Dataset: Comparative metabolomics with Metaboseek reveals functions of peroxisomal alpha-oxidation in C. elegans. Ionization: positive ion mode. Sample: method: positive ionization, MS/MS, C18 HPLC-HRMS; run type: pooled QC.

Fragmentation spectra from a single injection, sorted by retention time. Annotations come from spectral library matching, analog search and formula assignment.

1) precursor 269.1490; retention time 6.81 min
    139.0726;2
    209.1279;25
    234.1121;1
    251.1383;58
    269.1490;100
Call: C13H21N2O4+; most likely C13H20N2O4 as [M+H]+. No structure assigned. Estimated probability 0.71.

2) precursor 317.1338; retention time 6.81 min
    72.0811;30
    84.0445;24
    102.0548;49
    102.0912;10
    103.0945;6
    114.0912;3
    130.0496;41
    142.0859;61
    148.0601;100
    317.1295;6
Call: C13H21N2O7+; most likely C13H20N2O7 as [M+H]+. No structure assigned. Class: Carboxylic acids and derivatives. Estimated probability 0.97.
Chance of each structure for C13H20N2O7 [M+H]+: CC(=O)C(=O)NC(C(=O)NC(CCC(=O)O)C(=O)O)C(C)C (in silico) 0.12; none of these 0.88

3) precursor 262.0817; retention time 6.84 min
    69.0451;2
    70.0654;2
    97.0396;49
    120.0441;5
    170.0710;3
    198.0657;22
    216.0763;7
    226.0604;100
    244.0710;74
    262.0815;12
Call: C12H12N3O4+; most likely C12H11N3O4 as [M+H]+. No structure assigned. Class: Benzene and substituted derivatives. Estimated probability 0.94.

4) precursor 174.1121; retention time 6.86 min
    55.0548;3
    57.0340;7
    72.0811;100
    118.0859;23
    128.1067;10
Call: C8H16NO3+; most likely C8H15NO3 as [M+H]+. No structure assigned. Class: Carboxylic acids and derivatives. Estimated probability 0.99.

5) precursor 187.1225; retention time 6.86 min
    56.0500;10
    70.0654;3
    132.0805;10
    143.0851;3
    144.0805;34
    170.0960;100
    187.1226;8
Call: C12H15N2+; most likely C12H14N2 as [M+H]+. No structure assigned. Estimated probability 0.94.

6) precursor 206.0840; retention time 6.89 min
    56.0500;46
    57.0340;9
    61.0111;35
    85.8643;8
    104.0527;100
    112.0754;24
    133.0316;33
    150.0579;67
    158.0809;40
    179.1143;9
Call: Level 2: C8H15NO3S | [M+H]+ | CCC(=O)NC(CCSC)C(=O)O

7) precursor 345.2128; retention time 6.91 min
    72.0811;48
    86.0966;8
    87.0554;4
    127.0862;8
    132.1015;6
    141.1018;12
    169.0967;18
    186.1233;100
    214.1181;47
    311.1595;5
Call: C15H29N4O5+; most likely C15H28N4O5 as [M+H]+. No structure assigned. Estimated probability 0.97.
Chance of each structure for C15H28N4O5 [M+H]+: Asn-Val-Ile, CCC(C)C(NC(=O)C(NC(=O)C(N)CC(N)=O)C(C)C)C(=O)O 0.11; Asn-Val-Leu, CC(C)CC(NC(=O)C(NC(=O)C(N)CC(N)=O)C(C)C)C(=O)O 0.05; none of these 0.84

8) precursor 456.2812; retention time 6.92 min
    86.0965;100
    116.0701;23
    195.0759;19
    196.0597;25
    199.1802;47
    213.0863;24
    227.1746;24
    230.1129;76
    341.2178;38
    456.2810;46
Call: C21H38N5O6+; most likely C21H37N5O6 as [M+H]+. No structure assigned. Estimated probability 0.99.

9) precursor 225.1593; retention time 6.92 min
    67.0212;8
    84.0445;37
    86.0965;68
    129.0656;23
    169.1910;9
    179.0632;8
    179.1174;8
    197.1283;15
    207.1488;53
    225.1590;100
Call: The ion is C12H21N2O2+. Estimated probability 0.98.

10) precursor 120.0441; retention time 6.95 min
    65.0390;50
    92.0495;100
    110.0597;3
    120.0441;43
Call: [M+H-H2O]+ of C7H7NO2: 2-Aminobenzoic acid, Nc1ccccc1C(=O)O. Estimated probability 0.95.
Chance of each structure for C7H7NO2 [M+H-H2O]+: 2-Aminobenzoic acid, Nc1ccccc1C(=O)O 0.95; none of these 0.05

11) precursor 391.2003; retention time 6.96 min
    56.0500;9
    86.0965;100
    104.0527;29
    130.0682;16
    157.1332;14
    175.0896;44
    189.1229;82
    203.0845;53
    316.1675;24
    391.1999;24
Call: C16H31N4O5S+; most likely C16H30N4O5S as [M+H]+. No structure assigned. Class: Polypeptides. Estimated probability 1.00.
Chance of each structure for C16H30N4O5S [M+H]+: CSCCC(N)C(=O)NC(C)C(=O)NC(CC(C)C)C(=O)NCC(=O)O (in silico) 0.11; none of these 0.89

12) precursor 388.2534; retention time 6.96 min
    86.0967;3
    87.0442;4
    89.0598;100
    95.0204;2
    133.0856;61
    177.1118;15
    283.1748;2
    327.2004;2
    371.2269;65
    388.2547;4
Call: [M+NH4]+ of C16H34O9: Octaethylene glycol, OCCOCCOCCOCCOCCOCCOCCOCCO. Class: Organooxygen compounds. Estimated probability 0.92.
Chance of each structure for C16H34O9 [M+NH4]+: Octaethylene glycol, OCCOCCOCCOCCOCCOCCOCCOCCO 0.92; none of these 0.08

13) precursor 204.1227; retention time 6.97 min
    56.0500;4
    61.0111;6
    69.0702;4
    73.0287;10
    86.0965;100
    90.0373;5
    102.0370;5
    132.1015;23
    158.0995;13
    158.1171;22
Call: The ion is C9H18NO4+. Class: Carboxylic acids and derivatives. Estimated probability 1.00.

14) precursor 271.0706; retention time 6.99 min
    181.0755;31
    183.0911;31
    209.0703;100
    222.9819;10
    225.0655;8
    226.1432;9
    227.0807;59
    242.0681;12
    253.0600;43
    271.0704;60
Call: C14H11N2O4+; most likely C14H10N2O4 as [M+H]+. No structure assigned. Estimated probability 0.86.
Chance of each structure for C14H10N2O4 [M+H]+: 5,10-dihydrophenazine-2,7-dicarboxylic acid, O=C(O)c1ccc2c(c1)Nc1ccc(C(=O)O)cc1N2 0.18; 5,5a-dihydrophenazine-1,6-dicarboxylic acid, O=C(O)C1=CC=CC2=Nc3c(cccc3C(=O)O)NC12 0.12; 10H-phenazine-1,5-dicarboxylic acid, O=C(O)c1cccc2c1Nc1ccccc1N2C(=O)O 0.06; 1,10-phenanthroline-1,10-dicarboxylic acid, O=C(O)N1C=CC=c2ccc3c(c21)N(C(=O)O)C=CC=3 0.03; none of these 0.61

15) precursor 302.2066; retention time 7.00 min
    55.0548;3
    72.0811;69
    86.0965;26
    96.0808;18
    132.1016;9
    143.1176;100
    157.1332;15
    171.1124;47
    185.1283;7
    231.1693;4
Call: C14H28N3O4+; most likely C14H27N3O4 as [M+H]+. No structure assigned. Estimated probability 0.98.
Chance of each structure for C14H27N3O4 [M+H]+: Ala-Val-Ile, CCC(C)C(NC(=O)C(NC(=O)C(C)N)C(C)C)C(=O)O 0.18; Ala-Val-Leu, CC(C)CC(NC(=O)C(NC(=O)C(C)N)C(C)C)C(=O)O 0.12; none of these 0.70

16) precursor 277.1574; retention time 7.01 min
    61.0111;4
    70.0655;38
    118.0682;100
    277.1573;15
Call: C12H25N2O3S+; most likely C12H24N2O3S as [M+H]+. No structure assigned. Class: Carboxylic acids and derivatives. Estimated probability 1.00.

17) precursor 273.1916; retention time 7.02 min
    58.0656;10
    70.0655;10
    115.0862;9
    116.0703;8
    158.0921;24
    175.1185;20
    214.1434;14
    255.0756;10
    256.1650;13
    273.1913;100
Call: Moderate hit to Arg-C6:0, CCCCCC(=O)NC(CCCNC(=N)N)C(=O)O; C12H24N4O3 as [M+H]+. The formula is firmer than the structure.

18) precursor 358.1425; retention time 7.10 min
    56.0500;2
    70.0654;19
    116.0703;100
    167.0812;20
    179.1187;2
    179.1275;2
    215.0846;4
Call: C15H24N3O5S+; most likely C15H23N3O5S as [M+H]+. No structure assigned. Estimated probability 0.90.
Chance of each structure: CSCCC(NC(=O)C1CCC(=O)N1)C(=O)N1CCCC1C(=O)O as [M+H]+ (in silico) 0.20; Glu-Met-Pro, CSCCC(NC(=O)C(N)CCC(=O)O)C(=O)N1CCCC1C(=O)O as [M+H-H2O]+ 0.05; none of these 0.75

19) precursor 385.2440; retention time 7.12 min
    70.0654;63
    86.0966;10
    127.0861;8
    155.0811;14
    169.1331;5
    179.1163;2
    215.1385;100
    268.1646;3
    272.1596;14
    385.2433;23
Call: C18H33N4O5+; most likely C18H32N4O5 as [M+H]+. No structure assigned. Class: Polypeptides. Estimated probability 0.98.
Chance of each structure for C18H32N4O5 [M+H]+: CC(C)CC(N)C(=O)NCC(=O)N1CCCC1C(=O)NC(C(=O)O)C(C)C (in silico) 0.11; CCC(C)C(N)C(=O)NCC(=O)N1CCCC1C(=O)NC(C(=O)O)C(C)C (in silico) 0.09; none of these 0.80

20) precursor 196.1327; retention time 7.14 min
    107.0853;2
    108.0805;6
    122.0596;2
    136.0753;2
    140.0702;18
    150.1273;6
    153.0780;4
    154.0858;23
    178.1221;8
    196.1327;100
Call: The ion is C11H18NO2+. Estimated probability 1.00.

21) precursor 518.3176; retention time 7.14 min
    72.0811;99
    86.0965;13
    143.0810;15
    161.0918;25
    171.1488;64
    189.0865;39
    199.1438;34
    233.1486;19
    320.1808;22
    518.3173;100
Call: C23H44N5O8+; most likely C23H43N5O8 as [M+H]+. No structure assigned. Class: Carboxylic acids and derivatives. Estimated probability 1.00.
Chance of each structure for C23H43N5O8 [M+H]+: CC(C)CC(NC(=O)C(NC(=O)C(CO)NC(=O)C(NC(=O)C(N)C(C)C)C(C)C)C(C)O)C(=O)O (in silico) 0.13; none of these 0.87

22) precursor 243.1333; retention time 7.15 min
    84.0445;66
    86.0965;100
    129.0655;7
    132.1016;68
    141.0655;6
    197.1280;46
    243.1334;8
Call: The ion is C11H19N2O4+. Class: Carboxylic acids and derivatives. Estimated probability 1.00.

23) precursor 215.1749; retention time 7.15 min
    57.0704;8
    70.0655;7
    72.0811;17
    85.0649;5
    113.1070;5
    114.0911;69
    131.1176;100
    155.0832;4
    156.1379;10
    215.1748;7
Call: C11H23N2O2+; most likely C11H22N2O2 as [M+H]+. No structure assigned. Estimated probability 0.95.

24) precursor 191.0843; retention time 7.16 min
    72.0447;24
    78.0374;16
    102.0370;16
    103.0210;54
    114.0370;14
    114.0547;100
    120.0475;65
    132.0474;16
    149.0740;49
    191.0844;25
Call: The ion is C7H15N2O2S+. Class: Carboxylic acids and derivatives. Estimated probability 1.00.

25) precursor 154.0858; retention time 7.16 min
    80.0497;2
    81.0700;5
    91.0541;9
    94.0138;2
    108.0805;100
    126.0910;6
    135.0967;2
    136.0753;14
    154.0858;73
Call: The ion is C8H12NO2+. Estimated probability 1.00.

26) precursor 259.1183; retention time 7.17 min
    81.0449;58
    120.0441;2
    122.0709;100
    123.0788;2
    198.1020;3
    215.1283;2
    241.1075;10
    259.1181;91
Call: C13H15N4O2+; most likely C13H14N4O2 as [M+H]+. No structure assigned. Estimated probability 0.76.
Chance of each structure for C13H14N4O2 [M+H]+: Cc1ncc(CNc2ccc(C(=O)O)cc2)c(N)n1 (in silico) 0.15; none of these 0.85

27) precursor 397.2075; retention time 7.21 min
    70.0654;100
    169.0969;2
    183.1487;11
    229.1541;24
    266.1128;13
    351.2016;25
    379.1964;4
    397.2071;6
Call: C18H29N4O6+; most likely C18H28N4O6 as [M+H]+. No structure assigned. Class: Polypeptides. Estimated probability 0.91.
Chance of each structure for C18H28N4O6 [M+H]+: CCC(C)C(NC(=O)C1CCCN1C(=O)CNC(=O)C1CCC(=O)N1)C(=O)O (in silico) 0.11; CC(C)CC(NC(=O)C1CCCN1C(=O)CNC(=O)C1CCC(=O)N1)C(=O)O (in silico) 0.03; none of these 0.86

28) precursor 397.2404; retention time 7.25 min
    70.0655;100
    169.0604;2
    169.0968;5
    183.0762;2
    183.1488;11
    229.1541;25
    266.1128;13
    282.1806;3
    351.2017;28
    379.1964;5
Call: No annotation.

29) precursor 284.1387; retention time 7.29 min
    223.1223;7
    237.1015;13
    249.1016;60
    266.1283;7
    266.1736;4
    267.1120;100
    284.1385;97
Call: C16H18N3O2+; most likely C16H17N3O2 as [M+H]+. No structure assigned. Estimated probability 0.94.

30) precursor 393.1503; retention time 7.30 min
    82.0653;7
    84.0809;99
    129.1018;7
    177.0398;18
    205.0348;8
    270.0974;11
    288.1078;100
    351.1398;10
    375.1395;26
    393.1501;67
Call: C16H29N2O5S2+; most likely C16H28N2O5S2 as [M+H]+. No structure assigned. Estimated probability 0.99.
